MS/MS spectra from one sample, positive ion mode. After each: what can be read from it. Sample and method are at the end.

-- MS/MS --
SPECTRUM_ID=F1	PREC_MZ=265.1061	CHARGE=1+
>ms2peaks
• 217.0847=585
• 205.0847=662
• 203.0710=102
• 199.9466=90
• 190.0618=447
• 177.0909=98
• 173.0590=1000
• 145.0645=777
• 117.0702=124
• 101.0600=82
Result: Composition C14H17O5+; not identified further. Confidence 1.00. tR 464 s.

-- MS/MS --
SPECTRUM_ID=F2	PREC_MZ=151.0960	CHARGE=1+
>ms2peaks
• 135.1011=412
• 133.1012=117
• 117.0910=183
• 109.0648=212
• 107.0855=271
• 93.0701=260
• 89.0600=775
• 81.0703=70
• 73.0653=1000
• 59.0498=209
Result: Ion C6H15O4+, likely [M+H]+ of C6H14O4; structure open. Confidence 0.97. tR 467 s.
Structure candidates for C6H14O4 [M+H]+, most likely first: Triethylene glycol, OCCOCCOCCO (0.26) | 1-ethoxy-2-(2-hydroperoxyethoxy)ethane, CCOCCOCCOO (0.13) | not listed (0.61)

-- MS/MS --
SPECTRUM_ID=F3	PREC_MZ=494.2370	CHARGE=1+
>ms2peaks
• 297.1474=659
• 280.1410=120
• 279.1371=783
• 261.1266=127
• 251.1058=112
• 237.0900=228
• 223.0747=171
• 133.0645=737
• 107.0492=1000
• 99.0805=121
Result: Ion C25H36NO9+, likely [M+NH4]+ of C25H32O9; structure open. Confidence 0.99. tR 472 s.
Structure candidates for C25H32O9 [M+NH4]+, most likely first: O=C(CCc1ccc(O)cc1)CC(CCc1ccc(O)cc1)OC1OC(CO)C(O)C(O)C1O (0.30) | not listed (0.70)

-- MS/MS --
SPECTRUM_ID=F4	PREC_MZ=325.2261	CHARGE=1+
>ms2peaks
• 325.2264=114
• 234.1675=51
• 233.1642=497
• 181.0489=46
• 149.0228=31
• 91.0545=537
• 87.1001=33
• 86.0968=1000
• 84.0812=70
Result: Level 2: Denatonium | C21H29N2O | [M]+ | CC[N+](CC)(CC(=O)Nc1c(C)cccc1C)Cc1ccccc1. tR 473 s.

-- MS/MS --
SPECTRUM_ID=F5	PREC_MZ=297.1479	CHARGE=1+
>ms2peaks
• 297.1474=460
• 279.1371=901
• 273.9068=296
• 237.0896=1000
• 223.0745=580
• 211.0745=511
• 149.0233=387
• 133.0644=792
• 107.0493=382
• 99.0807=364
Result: Composition C19H21O3+; not identified further. Likely class: Diarylheptanoids. Confidence 1.00. tR 474 s.

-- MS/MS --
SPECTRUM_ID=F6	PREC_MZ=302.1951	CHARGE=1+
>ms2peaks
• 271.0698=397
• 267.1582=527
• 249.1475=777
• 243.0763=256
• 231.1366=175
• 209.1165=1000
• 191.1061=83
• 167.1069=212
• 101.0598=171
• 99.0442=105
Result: Ion C15H28NO5+, likely [M+NH4]+ of C15H24O5; structure open. Confidence 0.93. tR 474 s.

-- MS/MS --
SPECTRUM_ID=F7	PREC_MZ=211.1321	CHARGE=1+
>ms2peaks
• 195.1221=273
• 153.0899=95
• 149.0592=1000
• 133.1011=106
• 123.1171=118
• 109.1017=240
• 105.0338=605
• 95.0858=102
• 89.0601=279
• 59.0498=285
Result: Composition C12H19O3+; not identified further. Confidence 1.00. tR 475 s.

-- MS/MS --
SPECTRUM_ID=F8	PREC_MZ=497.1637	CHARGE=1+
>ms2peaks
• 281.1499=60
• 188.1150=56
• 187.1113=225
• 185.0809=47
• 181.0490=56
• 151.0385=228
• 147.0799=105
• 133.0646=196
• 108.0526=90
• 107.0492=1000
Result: Ion C23H29O12+, likely [M+H]+ of C23H28O12; structure open. Confidence 0.99. tR 475 s.
Structure candidates for C23H28O12 [M+H]+, most likely first: COc1cc(C(=O)OCC2OC(Oc3cc(OC)c(OC)c(OC)c3)C(O)C(O)C2O)ccc1O (0.13) | not listed (0.87)

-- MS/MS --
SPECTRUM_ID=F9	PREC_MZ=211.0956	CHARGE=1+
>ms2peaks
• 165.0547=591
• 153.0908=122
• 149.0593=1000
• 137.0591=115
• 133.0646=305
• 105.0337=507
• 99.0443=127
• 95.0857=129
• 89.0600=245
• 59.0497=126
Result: Composition C11H15O4+; not identified further. Confidence 0.99. tR 477 s.

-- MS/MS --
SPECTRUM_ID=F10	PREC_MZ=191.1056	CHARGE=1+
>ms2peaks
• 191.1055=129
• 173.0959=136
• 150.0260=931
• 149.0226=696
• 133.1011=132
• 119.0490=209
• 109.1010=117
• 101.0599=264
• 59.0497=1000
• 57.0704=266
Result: Composition C12H15O2+; not identified further. Confidence 0.98. tR 479 s.

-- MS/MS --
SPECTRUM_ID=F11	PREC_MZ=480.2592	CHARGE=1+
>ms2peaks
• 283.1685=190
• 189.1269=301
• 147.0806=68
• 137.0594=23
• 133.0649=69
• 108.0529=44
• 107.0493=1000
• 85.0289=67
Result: Neutral formula C25H34O8 ([M+NH4]+); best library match 2-[1,7-bis(4-hydroxyphenyl)heptan-3-yloxy]-6-(hydroxymethyl)oxane-3,4,5-triol, SMILES OCC1OC(OC(CCCCc2ccc(O)cc2)CCc2ccc(O)cc2)C(O)C(O)C1O. No standard was run, so an isomer is possible. tR 483 s.

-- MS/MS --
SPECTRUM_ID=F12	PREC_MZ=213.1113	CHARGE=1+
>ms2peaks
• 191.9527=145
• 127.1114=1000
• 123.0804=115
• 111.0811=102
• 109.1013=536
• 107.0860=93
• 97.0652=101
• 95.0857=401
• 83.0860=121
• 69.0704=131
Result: Composition C11H17O4+; not identified further. Confidence 1.00. tR 486 s.

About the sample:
The study covers: Bacteria, Fungi
Instrument: Q Exactive Plus
Material: building material coupon swab
Setting: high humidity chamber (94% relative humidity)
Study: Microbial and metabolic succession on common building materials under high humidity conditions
